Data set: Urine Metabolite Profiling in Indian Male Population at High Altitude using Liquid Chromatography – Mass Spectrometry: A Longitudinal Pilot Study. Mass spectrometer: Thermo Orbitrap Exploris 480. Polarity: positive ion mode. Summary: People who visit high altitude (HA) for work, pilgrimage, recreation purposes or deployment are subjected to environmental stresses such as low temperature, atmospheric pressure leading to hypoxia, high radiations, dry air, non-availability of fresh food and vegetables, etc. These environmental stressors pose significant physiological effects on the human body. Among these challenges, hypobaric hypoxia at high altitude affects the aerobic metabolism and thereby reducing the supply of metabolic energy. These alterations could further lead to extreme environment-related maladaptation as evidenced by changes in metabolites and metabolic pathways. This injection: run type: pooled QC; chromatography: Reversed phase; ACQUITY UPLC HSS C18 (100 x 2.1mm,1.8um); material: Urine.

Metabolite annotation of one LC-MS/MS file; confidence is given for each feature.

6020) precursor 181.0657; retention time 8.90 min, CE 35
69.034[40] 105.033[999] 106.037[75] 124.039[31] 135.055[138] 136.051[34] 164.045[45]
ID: Not annotated.

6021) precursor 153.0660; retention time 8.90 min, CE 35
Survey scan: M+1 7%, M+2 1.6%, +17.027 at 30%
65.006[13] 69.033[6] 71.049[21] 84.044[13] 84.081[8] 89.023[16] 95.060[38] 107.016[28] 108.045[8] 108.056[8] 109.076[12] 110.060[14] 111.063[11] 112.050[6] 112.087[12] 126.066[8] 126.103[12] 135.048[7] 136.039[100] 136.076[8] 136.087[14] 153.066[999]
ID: C7H9N2O2+; most likely C7H8N2O2 as [M+H]+. No structure assigned.
Candidates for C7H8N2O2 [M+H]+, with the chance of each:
  N1-Methyl-2-pyridone-5-carboxamide, Cn1cc(C(N)=O)ccc1=O (0.28)
  other (0.72)
Peaks:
  69.033 C4H5O+ (loss of C3H4N2O)
  71.049 C4H7O+ (loss of C3H2N2O)
  84.044 C4H6NO+ (loss of C3H3NO)
  95.060 C5H7N2+ (loss of C2H2O2)
  108.045 C6H6NO+ (loss of CH3NO)
  109.076 C6H9N2+ (loss of CO2)
  110.060 C6H8NO+ (loss of HNCO)
  136.039 C7H6NO2+ (loss of NH3)
  153.066 C7H9N2O2+ precursor

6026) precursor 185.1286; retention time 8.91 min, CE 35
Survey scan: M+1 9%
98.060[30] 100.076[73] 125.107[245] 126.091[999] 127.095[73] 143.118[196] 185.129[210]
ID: Ion formula C9H17N2O2+; adduct and structure open.
Peaks:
  100.076 C5H10NO+ (loss of C4H7NO)
  125.107 C7H13N2+ (loss of C2H4O2)
  126.091 C7H12NO+ (loss of C2H5NO)
  143.118 C7H15N2O+ (loss of C2H2O)
  185.129 C9H17N2O2+ precursor
